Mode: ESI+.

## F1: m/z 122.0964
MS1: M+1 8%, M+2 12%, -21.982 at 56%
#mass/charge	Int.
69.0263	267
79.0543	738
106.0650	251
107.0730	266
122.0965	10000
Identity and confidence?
Likely formula C8H11N ([M+H]+, ion C8H12N+). (p = 0.97). Eluted at 4.6 min. Collision energy 57.
Chance of each structure for C8H11N [M+H]+: 2,5-Xylidine, Cc1ccc(C)c(N)c1 0.33; 3,5-Xylidine, Cc1cc(C)cc(N)c1 0.11; 2,4-Dimethylaniline, Cc1ccc(N)c(C)c1 0.10; not listed 0.46
Fragment ions: 122.0965 precursor; 107.0730 C7H9N+•; 106.0650 C7H8N+ loss of CH4; 79.0543 C6H7+ loss of C2H5N

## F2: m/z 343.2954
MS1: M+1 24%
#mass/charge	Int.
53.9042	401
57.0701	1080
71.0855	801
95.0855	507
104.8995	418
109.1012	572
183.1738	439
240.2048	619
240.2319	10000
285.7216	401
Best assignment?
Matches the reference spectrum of Lauramidopropyl betaine. Formula C19H39N2O3, ion [M]+, structure C(CCCCCC)CCCCC(=O)NCCC[N+](C)(C)CC(=O)O. Chain, branch and double-bond positions are not determined. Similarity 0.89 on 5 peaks. Eluted at 4.6 min. Collision energy 57.
Fragment ions: 240.2319 C15H30NO+; 109.1012 C8H13+; 95.0855 C7H11+; 71.0855 C5H11+; 57.0701 C4H9+

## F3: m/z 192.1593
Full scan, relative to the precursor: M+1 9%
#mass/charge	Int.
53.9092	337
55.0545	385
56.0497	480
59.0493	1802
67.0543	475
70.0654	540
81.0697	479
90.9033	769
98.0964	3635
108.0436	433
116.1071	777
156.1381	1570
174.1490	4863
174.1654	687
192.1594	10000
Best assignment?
[M+H]+ of C9H21NO3. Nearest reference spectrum Triisopropanolamine, CC(O)CN(CC(C)O)CC(C)O; the fit is partial, so an isomer is as likely. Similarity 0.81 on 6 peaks. Eluted at 4.7 min. Collision energy 57.
Fragment ions: 192.1594 precursor; 174.1490 C9H20NO2+ loss of H2O; 156.1381 C9H18NO+ loss of 2 H2O; 116.1071 C6H14NO+ loss of C3H8O2; 98.0964 C6H12N+ loss of C3H10O3; 81.0697 C6H9+; 59.0493 C3H7O+

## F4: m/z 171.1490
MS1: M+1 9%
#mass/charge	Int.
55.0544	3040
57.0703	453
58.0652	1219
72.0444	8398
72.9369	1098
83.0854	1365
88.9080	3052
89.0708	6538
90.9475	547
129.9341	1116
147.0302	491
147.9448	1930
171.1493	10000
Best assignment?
Likely formula C9H18N2O ([M+H]+, ion C9H19N2O+). (p = 0.90). Eluted at 4.8 min. Collision energy 57.
Chance of each structure for C9H18N2O [M+H]+: 3-Cyclohexyl-1,1-dimethylurea, CN(C)C(=O)NC1CCCCC1 0.42; not listed 0.58
Fragment ions: 171.1493 precursor; 89.0708 C3H9N2O+ loss of C6H10; 83.0854 C6H11+ loss of C3H8N2O; 72.0444 C3H6NO+ loss of C6H13N; 58.0652 C3H8N+; 57.0703 C4H9+; 55.0544 C4H7+

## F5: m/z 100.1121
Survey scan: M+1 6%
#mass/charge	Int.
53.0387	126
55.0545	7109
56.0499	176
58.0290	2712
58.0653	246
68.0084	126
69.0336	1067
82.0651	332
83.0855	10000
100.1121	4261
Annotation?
Ion formula C6H14N+; adduct and structure open. (p = 1.00). Eluted at 5.0 min. Collision energy 57.
Fragment ions: 100.1121 precursor; 83.0855 C6H11+ loss of NH3; 55.0545 C4H7+ loss of C2H7N

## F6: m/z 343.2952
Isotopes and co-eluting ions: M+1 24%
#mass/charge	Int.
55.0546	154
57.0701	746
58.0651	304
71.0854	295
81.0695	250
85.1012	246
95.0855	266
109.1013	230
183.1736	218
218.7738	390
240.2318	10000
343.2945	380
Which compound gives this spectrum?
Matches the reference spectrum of Lauramidopropyl betaine. Formula C19H38N2O3, ion [M+H]+, structure C(=O)([O-])C[N+](C)(C)CCCNC(=O)CCCCCCCCCCC. Chain isomers are possible. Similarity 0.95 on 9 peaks. Eluted at 5.0 min. Collision energy 57.
Fragment ions: 343.2945 precursor; 240.2318 C15H30NO+; 183.1736 C12H23O+; 109.1013 C8H13+; 95.0855 C7H11+; 85.1012 C6H13+; 81.0695 C6H9+; 71.0854 C5H11+; 58.0651 C3H8N+; 57.0701 C4H9+

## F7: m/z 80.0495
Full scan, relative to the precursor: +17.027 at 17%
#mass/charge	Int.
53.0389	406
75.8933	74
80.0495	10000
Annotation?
Ion formula C5H6N+; adduct and structure open. May be an in-source fragment. (p = 0.99). Eluted at 5.4 min. Collision energy 57.
Fragment ions: 80.0495 precursor; 53.0389 C4H5+ loss of HCN

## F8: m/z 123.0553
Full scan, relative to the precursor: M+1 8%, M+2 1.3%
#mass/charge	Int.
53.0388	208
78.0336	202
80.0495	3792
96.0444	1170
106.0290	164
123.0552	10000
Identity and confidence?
[M+H]+, C6H6N2O, N=C(O)c1cccnc1, Nicotinamide [level 2]. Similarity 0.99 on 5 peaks. Eluted at 5.4 min. Collision energy 57.
Fragment ions: 123.0552 precursor; 106.0290 C6H4NO+ loss of NH3; 96.0444 C5H6NO+ loss of HCN; 80.0495 C5H6N+ loss of HNCO; 78.0336 C5H4N+ loss of CH3NO; 53.0388 C4H5+ loss of C2H2N2O

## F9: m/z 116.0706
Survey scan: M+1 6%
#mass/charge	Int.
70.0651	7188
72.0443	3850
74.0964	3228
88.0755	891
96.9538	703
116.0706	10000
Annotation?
Likely formula C5H9NO2 ([M+H]+, ion C5H10NO2+). (p = 0.92). Eluted at 5.7 min. Collision energy 57.
Chance of each structure for C5H9NO2 [M+H]+: Proline, O=C(O)C1CCCN1 0.17; not listed 0.83
Fragment ions: 116.0706 precursor; 88.0755 C4H10NO+ loss of CO; 72.0443 C3H6NO+ loss of C2H4O; 70.0651 C4H8N+ loss of CH2O2

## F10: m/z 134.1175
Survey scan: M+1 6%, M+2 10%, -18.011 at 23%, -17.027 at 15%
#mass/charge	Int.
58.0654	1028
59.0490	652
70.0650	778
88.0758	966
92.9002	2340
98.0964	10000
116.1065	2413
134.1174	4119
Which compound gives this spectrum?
[M+H]+ of C6H15NO2. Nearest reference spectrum Diisopropanolamine, CC(O)CNCC(C)O; the fit is partial, so an isomer is as likely. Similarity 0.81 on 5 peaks. Eluted at 5.8 min. Collision energy 57.
Fragment ions: 134.1174 precursor; 116.1065 C6H14NO+ loss of H2O; 98.0964 C6H12N+ loss of 2 H2O; 70.0650 C4H8N+ loss of C2H8O2; 59.0490 C3H7O+ loss of C3H9NO; 58.0654 C3H8N+ loss of C3H8O2

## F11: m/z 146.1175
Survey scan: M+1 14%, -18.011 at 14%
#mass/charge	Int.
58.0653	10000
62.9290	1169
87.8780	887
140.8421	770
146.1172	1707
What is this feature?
Ion formula C7H16NO2+; adduct and structure open. (p = 0.98). Eluted at 6.0 min. Collision energy 57.
Fragment ions: 146.1172 precursor; 58.0653 C3H8N+ loss of C4H8O2

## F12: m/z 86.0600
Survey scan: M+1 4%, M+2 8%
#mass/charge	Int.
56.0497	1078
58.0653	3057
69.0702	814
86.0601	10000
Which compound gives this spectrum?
Ion formula C4H8NO+; adduct and structure open. (p = 1.00). Eluted at 6.5 min. Collision energy 57.
Fragment ions: 86.0601 precursor; 58.0653 C3H8N+ loss of CO; 56.0497 C3H6N+ loss of CH2O

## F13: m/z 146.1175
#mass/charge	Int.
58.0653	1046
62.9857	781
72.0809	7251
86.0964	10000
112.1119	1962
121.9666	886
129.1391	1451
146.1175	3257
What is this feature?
Ion formula C7H16NO2+; adduct and structure open. Class: Carboxylic acids and derivatives. (p = 1.00). Eluted at 6.5 min. Collision energy 57.
Fragment ions: 146.1175 precursor; 86.0964 C5H12N+ loss of C2H4O2; 72.0809 C4H10N+ loss of C3H6O2; 58.0653 C3H8N+ loss of C4H8O2

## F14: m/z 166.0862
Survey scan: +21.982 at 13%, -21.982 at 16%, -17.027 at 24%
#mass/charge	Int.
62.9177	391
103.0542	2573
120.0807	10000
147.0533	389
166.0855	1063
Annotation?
Likely formula C9H11NO2 ([M+H]+, ion C9H12NO2+). (p = 0.97). Eluted at 6.8 min. Collision energy 57.
Chance of each structure for C9H11NO2 [M+H]+: Phenylalanine, NC(Cc1ccccc1)C(=O)O 0.34; Atrolactamide, CC(O)(C(N)=O)c1ccccc1 0.03; not listed 0.63
Fragment ions: 166.0855 precursor; 120.0807 C8H10N+ loss of CH2O2; 103.0542 C8H7+ loss of CH5NO2

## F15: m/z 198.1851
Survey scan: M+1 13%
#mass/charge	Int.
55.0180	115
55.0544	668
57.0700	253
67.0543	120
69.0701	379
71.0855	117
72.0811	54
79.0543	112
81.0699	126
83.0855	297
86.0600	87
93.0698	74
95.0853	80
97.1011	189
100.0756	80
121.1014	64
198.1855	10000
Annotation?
Ion formula C12H24NO+; adduct and structure open. (p = 1.00). Eluted at 6.8 min. Collision energy 57.
Chance of each structure: Azacyclotridecan-2-one, O=C1CCCCCCCCCCCN1 as [M+H]+ 0.29; 5-aminododecanoic acid, CCCCCCCC(N)CCCC(=O)O as [M+H-H2O]+ 0.03; not listed 0.68
Fragment ions: 198.1855 precursor; 121.1014 C9H13+ loss of C3H11NO; 100.0756 C5H10NO+ loss of C7H14; 97.1011 C7H13+; 95.0853 C7H11+; 93.0698 C7H9+; 86.0600 C4H8NO+; 83.0855 C6H11+; 81.0699 C6H9+; 79.0543 C6H7+; 72.0811 C4H10N+; 71.0855 C5H11+; 69.0701 C5H9+; 67.0543 C5H7+; 57.0700 C4H9+; 55.0544 C4H7+; 55.0180 C3H3O+

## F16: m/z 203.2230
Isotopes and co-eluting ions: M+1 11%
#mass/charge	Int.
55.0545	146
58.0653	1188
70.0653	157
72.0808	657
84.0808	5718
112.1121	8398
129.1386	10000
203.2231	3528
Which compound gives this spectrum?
[M+H]+ of Spermine (C10H26N4); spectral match. NCCCNCCCCNCCCN. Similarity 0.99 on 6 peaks. Eluted at 6.9 min. Collision energy 57.
Fragment ions: 203.2231 precursor; 129.1386 C7H17N2+ loss of C3H10N2; 84.0808 C5H10N+; 72.0808 C4H10N+; 70.0653 C4H8N+; 58.0653 C3H8N+

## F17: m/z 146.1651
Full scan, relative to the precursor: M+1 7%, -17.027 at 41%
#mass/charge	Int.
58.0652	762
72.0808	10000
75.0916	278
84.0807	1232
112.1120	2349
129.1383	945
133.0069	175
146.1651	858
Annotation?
spermidine, C7H19N3, [M+H]+, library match (level 2). SMILES NCCCCNCCCN. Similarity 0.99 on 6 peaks. Eluted at 6.9 min. Collision energy 57.
Fragment ions: 146.1651 precursor; 129.1383 C7H17N2+ loss of NH3; 75.0916 C3H11N2+ loss of C4H9N; 72.0808 C4H10N+ loss of C3H10N2; 58.0652 C3H8N+ loss of C4H12N2

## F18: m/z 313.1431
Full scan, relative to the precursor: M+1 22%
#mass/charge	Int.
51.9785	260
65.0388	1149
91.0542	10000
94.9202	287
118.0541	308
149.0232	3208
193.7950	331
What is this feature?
Ion formula C19H21O4+; adduct and structure open. (p = 1.00). Eluted at 7.1 min. Collision energy 57.
Fragment ions: 149.0232 C8H5O3+; 91.0542 C7H7+; 65.0388 C5H5+

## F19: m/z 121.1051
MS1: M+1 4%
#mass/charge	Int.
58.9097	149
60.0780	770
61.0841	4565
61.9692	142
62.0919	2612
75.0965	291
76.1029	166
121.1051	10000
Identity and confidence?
No confident match or formula. Eluted at 7.2 min. Collision energy 57.

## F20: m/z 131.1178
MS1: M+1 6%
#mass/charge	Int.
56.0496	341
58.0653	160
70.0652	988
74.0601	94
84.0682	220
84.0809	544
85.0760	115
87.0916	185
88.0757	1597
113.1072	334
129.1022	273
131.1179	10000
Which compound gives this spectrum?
C6H14N2O, [M+H]+: 1-Piperazineethanol or an isomer (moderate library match). N1(CCO)CCNCC1. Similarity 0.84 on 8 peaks. Eluted at 7.4 min. Collision energy 57.
Fragment ions: 131.1179 precursor; 113.1072 C6H13N2+ loss of H2O; 88.0757 C4H10NO+ loss of C2H5N; 84.0809 C5H10N+ loss of CH5NO; 70.0652 C4H8N+ loss of C2H7NO; 58.0653 C3H8N+ loss of C3H7NO; 56.0496 C3H6N+ loss of C3H9NO

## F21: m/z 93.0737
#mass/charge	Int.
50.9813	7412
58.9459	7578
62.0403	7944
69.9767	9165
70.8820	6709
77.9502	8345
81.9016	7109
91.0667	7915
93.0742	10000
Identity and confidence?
No confident match or formula. Eluted at 7.5 min. Collision energy 57.

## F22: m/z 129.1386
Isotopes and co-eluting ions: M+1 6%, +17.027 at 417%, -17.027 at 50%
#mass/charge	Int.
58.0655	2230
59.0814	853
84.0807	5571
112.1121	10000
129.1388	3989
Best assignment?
Ion formula C7H17N2+; adduct and structure open. May be an in-source fragment. (p = 1.00). Eluted at 7.7 min. Collision energy 57.
Fragment ions: 129.1388 precursor; 112.1121 C7H14N+ loss of NH3; 84.0807 C5H10N+ loss of C2H7N; 58.0655 C3H8N+ loss of C4H9N

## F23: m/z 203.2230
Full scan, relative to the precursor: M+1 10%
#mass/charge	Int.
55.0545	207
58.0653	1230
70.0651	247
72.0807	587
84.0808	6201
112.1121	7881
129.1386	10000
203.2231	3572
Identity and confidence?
Level 2: Spermine | C10H26N4 | [M+H]+ | NCCCNCCCCNCCCN. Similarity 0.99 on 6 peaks. Eluted at 7.7 min. Collision energy 57.
Fragment ions: 203.2231 precursor; 129.1386 C7H17N2+ loss of C3H10N2; 84.0808 C5H10N+; 72.0807 C4H10N+; 70.0651 C4H8N+; 58.0653 C3H8N+

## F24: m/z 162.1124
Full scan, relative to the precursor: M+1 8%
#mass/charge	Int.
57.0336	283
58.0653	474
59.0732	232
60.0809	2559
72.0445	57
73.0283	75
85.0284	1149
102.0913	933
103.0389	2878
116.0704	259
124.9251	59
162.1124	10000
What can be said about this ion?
Ion formula C7H16NO3+; adduct and structure open. (p = 1.00). Eluted at 7.7 min. Collision energy 57.
Fragment ions: 162.1124 precursor; 116.0704 C5H10NO2+ loss of C2H6O; 103.0389 C4H7O3+ loss of C3H9N; 102.0913 C5H12NO+ loss of C2H4O2; 85.0284 C4H5O2+ loss of C3H11NO; 60.0809 C3H10N+; 58.0653 C3H8N+; 57.0336 C3H5O+

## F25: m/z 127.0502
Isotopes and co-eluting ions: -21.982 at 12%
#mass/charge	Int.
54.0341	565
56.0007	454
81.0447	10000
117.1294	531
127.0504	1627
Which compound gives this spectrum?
Likely formula C5H6N2O2 ([M+H]+, ion C5H7N2O2+). (p = 0.91). Eluted at 7.9 min. Collision energy 57.
Chance of each structure for C5H6N2O2 [M+H]+: 4-imidazoleacetic acid, O=C(O)Cc1cnc[nH]1 0.34; not listed 0.66
Fragment ions: 127.0504 precursor; 81.0447 C4H5N2+ loss of CH2O2; 54.0341 C3H4N+ loss of C2H3NO2

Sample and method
Acquired on: Thermo Q Exactive HF hybrid Orbitrap
Study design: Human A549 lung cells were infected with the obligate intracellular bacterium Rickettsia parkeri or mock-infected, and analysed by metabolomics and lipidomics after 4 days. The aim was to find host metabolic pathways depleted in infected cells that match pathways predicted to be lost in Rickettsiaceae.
This injection: run type: blank
Title: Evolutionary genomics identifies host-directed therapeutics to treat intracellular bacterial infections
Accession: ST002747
